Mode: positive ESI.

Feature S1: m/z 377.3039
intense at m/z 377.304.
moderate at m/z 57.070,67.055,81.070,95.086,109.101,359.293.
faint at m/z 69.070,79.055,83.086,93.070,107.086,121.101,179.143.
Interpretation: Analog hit: FA 20:3 | [M+H]+ | delta +70.0419 | +C4H6O. That gives C24H40O3 ([M+H]+). The link is tentative. Retention 8.0 min.
Assigned peaks: 57.070 C4H9+ | 67.055 C5H7+ | 69.070 C5H9+ | 79.055 C6H7+ | 81.070 C6H9+ | 83.086 C6H11+ | 93.070 C7H9+ | 95.086 C7H11+ | 107.086 C8H11+ | 109.101 C8H13+ | 179.143 C12H19O+ | 377.304 precursor

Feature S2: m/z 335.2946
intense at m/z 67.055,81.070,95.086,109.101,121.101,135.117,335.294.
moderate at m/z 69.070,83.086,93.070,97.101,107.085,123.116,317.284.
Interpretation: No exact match. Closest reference: FA 18:1 ([M+H-H2O]+ 265.2526), shifted by +70.0419 (+C4H6O). Ion formula C22H39O2+. The link is tentative. Retention 8.8 min.
Assigned peaks: 67.055 C5H7+ | 69.070 C5H9+ | 81.070 C6H9+ | 83.086 C6H11+ | 93.070 C7H9+ | 95.086 C7H11+ | 97.101 C7H13+ | 107.085 C8H11+ | 109.101 C8H13+ | 123.116 C9H15+ | 317.284 C22H37O+ loss of H2O | 335.294 precursor

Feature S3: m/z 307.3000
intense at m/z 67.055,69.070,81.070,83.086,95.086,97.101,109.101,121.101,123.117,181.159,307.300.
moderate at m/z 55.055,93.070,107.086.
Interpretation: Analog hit: FA 18:1 | [M+H-H2O]+ | delta +42.0470 | +C3H6. That gives C21H39O+. Likely change: C3H6 more (longer chain). The formula is firmer than the structure. Retention 8.2 min.
Assigned peaks: 55.055 C4H7+ | 67.055 C5H7+ | 69.070 C5H9+ | 81.070 C6H9+ | 83.086 C6H11+ | 93.070 C7H9+ | 95.086 C7H11+ | 97.101 C7H13+ | 107.086 C8H11+ | 109.101 C8H13+ | 123.117 C9H15+ | 181.159 C12H21O+ | 307.300 precursor

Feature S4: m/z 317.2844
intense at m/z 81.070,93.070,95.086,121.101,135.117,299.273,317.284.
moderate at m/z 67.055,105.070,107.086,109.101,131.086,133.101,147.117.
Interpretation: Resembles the [M+H-H2O]+ spectrum of FA 20:3 (m/z 289.2526); the precursor differs by +C2H4. That gives C22H37O+. Likely change: C2H4 more (chain two carbons longer, or two methyls). Retention 8.1 min.
Assigned peaks: 67.055 C5H7+ | 81.070 C6H9+ | 93.070 C7H9+ | 95.086 C7H11+ | 105.070 C8H9+ | 107.086 C8H11+ | 109.101 C8H13+ | 299.273 C22H35+ loss of H2O | 317.284 precursor

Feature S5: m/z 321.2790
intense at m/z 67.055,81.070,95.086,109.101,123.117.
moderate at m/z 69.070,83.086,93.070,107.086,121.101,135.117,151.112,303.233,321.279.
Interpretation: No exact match. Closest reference: FA 18:3 methyl ester ([M+H]+ 293.2475), shifted by +28.0313 (+C2H4). Ion C21H37O2+, neutral C21H36O2. Reads as C2H4 more (chain two carbons longer, or two methyls). The formula is firmer than the structure. Retention 7.8 min.
Assigned peaks: 67.055 C5H7+ | 69.070 C5H9+ | 81.070 C6H9+ | 83.086 C6H11+ | 93.070 C7H9+ | 95.086 C7H11+ | 107.086 C8H11+ | 109.101 C8H13+ | 123.117 C9H15+ | 151.112 C10H15O+ | 321.279 precursor

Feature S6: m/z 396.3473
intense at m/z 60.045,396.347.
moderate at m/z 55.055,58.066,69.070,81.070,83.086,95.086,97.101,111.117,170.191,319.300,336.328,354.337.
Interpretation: Ion formula C24H46NO3+; adduct and structure open. Retention 8.5 min.
Assigned peaks: 55.055 C4H7+ | 58.066 C3H8N+ | 60.045 C2H6NO+ | 69.070 C5H9+ | 81.070 C6H9+ | 83.086 C6H11+ | 95.086 C7H11+ | 97.101 C7H13+ | 111.117 C8H15+ | 170.191 C11H24N+ | 319.300 C22H39O+ loss of C2H7NO2 | 336.328 C22H42NO+ loss of C2H4O2 | 354.337 C22H44NO2+ loss of C2H2O | 396.347 precursor

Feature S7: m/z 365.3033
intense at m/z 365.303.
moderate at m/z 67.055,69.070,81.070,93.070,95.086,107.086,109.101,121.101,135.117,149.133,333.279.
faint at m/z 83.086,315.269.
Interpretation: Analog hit: FA 18:1;O methyl ester | [M+H-H2O]+ | delta +70.0419 | +C4H6O. That gives C23H41O3+. The scaffold is a hypothesis. Retention 8.6 min.
Assigned peaks: 67.055 C5H7+ | 69.070 C5H9+ | 81.070 C6H9+ | 83.086 C6H11+ | 93.070 C7H9+ | 95.086 C7H11+ | 107.086 C8H11+ | 109.101 C8H13+ | 149.133 C11H17+ | 315.269 C22H35O+ loss of CH6O2 | 333.279 C22H37O2+ loss of CH4O | 365.303 precursor

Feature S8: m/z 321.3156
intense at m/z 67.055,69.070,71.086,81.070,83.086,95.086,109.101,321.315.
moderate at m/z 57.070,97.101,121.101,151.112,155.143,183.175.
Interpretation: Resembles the [M+H-H2O]+ spectrum of FA 16:1 (m/z 237.2213); the precursor differs by +C6H12. Ion formula C22H41O+. Reads as C6H12 more (longer chain). Treat the relationship as a lead only. Retention 8.7 min.
Assigned peaks: 57.070 C4H9+ | 67.055 C5H7+ | 69.070 C5H9+ | 71.086 C5H11+ | 81.070 C6H9+ | 83.086 C6H11+ | 95.086 C7H11+ | 97.101 C7H13+ | 109.101 C8H13+ | 155.143 C10H19O+ | 183.175 C12H23O+ | 321.315 precursor

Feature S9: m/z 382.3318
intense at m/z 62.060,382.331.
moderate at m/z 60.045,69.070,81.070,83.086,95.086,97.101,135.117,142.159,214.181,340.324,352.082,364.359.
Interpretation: Ion formula C23H44NO3+; adduct and structure open. Retention 8.9 min.
Assigned peaks: 60.045 C2H6NO+ | 62.060 C2H8NO+ | 69.070 C5H9+ | 81.070 C6H9+ | 83.086 C6H11+ | 95.086 C7H11+ | 97.101 C7H13+ | 142.159 C9H20N+ | 214.181 C12H24NO2+ | 382.331 precursor

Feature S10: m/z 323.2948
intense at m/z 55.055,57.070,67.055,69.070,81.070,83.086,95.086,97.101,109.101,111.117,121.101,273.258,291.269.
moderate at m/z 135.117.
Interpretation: Ion formula C21H39O2+; adduct and structure open. Retention 8.2 min.
Assigned peaks: 55.055 C4H7+ | 57.070 C4H9+ | 67.055 C5H7+ | 69.070 C5H9+ | 81.070 C6H9+ | 83.086 C6H11+ | 95.086 C7H11+ | 97.101 C7H13+ | 109.101 C8H13+ | 111.117 C8H15+ | 273.258 C20H33+ loss of CH6O2 | 291.269 C20H35O+ loss of CH4O

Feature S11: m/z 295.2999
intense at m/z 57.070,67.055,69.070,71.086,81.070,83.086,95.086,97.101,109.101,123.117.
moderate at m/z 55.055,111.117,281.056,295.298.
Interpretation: Ion formula C20H39O+; adduct and structure open. Retention 8.3 min.
Assigned peaks: 55.055 C4H7+ | 57.070 C4H9+ | 67.055 C5H7+ | 69.070 C5H9+ | 71.086 C5H11+ | 81.070 C6H9+ | 83.086 C6H11+ | 95.086 C7H11+ | 97.101 C7H13+ | 109.101 C8H13+ | 111.117 C8H15+ | 123.117 C9H15+ | 295.298 precursor

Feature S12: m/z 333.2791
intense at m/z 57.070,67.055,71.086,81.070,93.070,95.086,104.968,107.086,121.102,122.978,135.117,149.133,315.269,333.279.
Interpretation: Ion formula C22H37O2+; adduct and structure open. Retention 8.8 min.
Assigned peaks: 57.070 C4H9+ | 67.055 C5H7+ | 71.086 C5H11+ | 81.070 C6H9+ | 93.070 C7H9+ | 95.086 C7H11+ | 107.086 C8H11+ | 149.133 C11H17+ | 315.269 C22H35O+ loss of H2O | 333.279 precursor

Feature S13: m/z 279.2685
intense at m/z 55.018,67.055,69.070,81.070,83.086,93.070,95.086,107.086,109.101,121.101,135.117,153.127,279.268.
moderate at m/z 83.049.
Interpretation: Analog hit: FA 16:1 | [M+H-H2O]+ | delta +42.0470 | +C3H6. That gives C19H35O+. Suggests C3H6 more (longer chain). The formula is firmer than the structure. Retention 8.5 min.
Assigned peaks: 67.055 C5H7+ | 69.070 C5H9+ | 81.070 C6H9+ | 83.049 C5H7O+ | 83.086 C6H11+ | 93.070 C7H9+ | 95.086 C7H11+ | 107.086 C8H11+ | 109.101 C8H13+ | 153.127 C10H17O+ | 279.268 precursor

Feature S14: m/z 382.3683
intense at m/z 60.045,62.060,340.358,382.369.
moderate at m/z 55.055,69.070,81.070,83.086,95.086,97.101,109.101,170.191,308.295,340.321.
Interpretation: [M+H]+ of NAE 22:1, C24H47NO2 (rule-based lipid annotation). Retention 8.9 min.
Assigned peaks: 55.055 C4H7+ | 60.045 C2H6NO+ | 62.060 C2H8NO+ | 69.070 C5H9+ | 81.070 C6H9+ | 83.086 C6H11+ | 95.086 C7H11+ | 97.101 C7H13+ | 109.101 C8H13+ | 170.191 C11H24N+ | 308.295 C20H38NO+ loss of C4H10O | 340.321 C21H42NO2+ loss of C3H6 | 340.358 C22H46NO+ loss of C2H2O | 382.369 precursor

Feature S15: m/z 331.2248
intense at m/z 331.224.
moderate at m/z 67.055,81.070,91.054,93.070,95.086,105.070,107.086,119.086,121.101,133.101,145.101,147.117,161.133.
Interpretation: Ion formula C19H32NaO3+; adduct and structure open. This ion alone may not settle the call. Retention 7.8 min.
Assigned peaks: 67.055 C5H7+ | 81.070 C6H9+ | 91.054 C7H7+ | 93.070 C7H9+ | 95.086 C7H11+ | 105.070 C8H9+ | 107.086 C8H11+ | 119.086 C9H11+ | 161.133 C12H17+ | 331.224 precursor

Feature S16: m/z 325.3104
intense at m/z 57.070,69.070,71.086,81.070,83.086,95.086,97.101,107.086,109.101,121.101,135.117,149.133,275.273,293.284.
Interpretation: Ion formula C21H41O2+; adduct and structure open. Retention 8.6 min.
Assigned peaks: 57.070 C4H9+ | 69.070 C5H9+ | 71.086 C5H11+ | 81.070 C6H9+ | 83.086 C6H11+ | 95.086 C7H11+ | 97.101 C7H13+ | 107.086 C8H11+ | 109.101 C8H13+ | 149.133 C11H17+ | 275.273 C20H35+ loss of CH6O2 | 293.284 C20H37O+ loss of CH4O

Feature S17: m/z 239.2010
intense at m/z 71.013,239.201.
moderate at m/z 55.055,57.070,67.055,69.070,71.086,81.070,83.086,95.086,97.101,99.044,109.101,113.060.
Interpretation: Ion C15H27O2+, likely [M+H]+ of C15H26O2; structure open. Retention 8.3 min.
Assigned peaks: 55.055 C4H7+ | 57.070 C4H9+ | 67.055 C5H7+ | 69.070 C5H9+ | 71.013 C3H3O2+ | 71.086 C5H11+ | 81.070 C6H9+ | 83.086 C6H11+ | 95.086 C7H11+ | 97.101 C7H13+ | 99.044 C5H7O2+ | 109.101 C8H13+ | 113.060 C6H9O2+ | 239.201 precursor

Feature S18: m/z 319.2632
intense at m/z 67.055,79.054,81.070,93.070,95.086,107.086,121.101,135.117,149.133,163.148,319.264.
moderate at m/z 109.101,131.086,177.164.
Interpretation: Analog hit: FA 20:3;O | [M+H-H2O]+ | delta +14.0157 | +CH2. Ion formula C21H35O2+. Probably one more CH2 (methylated form or homolog); the site is not known. The link is tentative. Retention 7.7 min.
Assigned peaks: 67.055 C5H7+ | 79.054 C6H7+ | 81.070 C6H9+ | 93.070 C7H9+ | 95.086 C7H11+ | 107.086 C8H11+ | 109.101 C8H13+ | 149.133 C11H17+ | 163.148 C12H19+ | 177.164 C13H21+ | 319.264 precursor

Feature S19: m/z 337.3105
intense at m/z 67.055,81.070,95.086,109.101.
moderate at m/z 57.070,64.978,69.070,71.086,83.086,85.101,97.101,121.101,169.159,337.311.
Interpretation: Ion formula C22H41O2+; adduct and structure open. Retention 8.8 min.
Assigned peaks: 57.070 C4H9+ | 67.055 C5H7+ | 69.070 C5H9+ | 71.086 C5H11+ | 81.070 C6H9+ | 83.086 C6H11+ | 85.101 C6H13+ | 95.086 C7H11+ | 97.101 C7H13+ | 109.101 C8H13+ | 169.159 C11H21O+ | 337.311 precursor

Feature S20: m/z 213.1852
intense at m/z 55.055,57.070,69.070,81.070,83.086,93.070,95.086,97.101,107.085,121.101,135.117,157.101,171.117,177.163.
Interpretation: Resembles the [M+H-H2O]+ spectrum of 16-hydroxypalmitic acid (O=C(O)CCCCCCCCCCCCCCCO, m/z 255.2319); the precursor differs by -C3H6. Ion formula C13H25O2+. The scaffold is a hypothesis. Retention 7.7 min.
Assigned peaks: 55.055 C4H7+ | 57.070 C4H9+ | 69.070 C5H9+ | 81.070 C6H9+ | 83.086 C6H11+ | 93.070 C7H9+ | 95.086 C7H11+ | 97.101 C7H13+ | 107.085 C8H11+ | 177.163 C13H21+ loss of 2 H2O

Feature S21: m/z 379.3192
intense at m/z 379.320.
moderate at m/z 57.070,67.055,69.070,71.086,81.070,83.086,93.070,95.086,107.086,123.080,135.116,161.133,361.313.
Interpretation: Ion formula C24H43O3+; adduct and structure open. Retention 8.3 min.
Assigned peaks: 57.070 C4H9+ | 67.055 C5H7+ | 69.070 C5H9+ | 71.086 C5H11+ | 81.070 C6H9+ | 83.086 C6H11+ | 93.070 C7H9+ | 95.086 C7H11+ | 107.086 C8H11+ | 123.080 C8H11O+ | 161.133 C12H17+ | 379.320 precursor

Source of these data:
Source given for the study: environmental samples
MS platform: Q Exactive
Run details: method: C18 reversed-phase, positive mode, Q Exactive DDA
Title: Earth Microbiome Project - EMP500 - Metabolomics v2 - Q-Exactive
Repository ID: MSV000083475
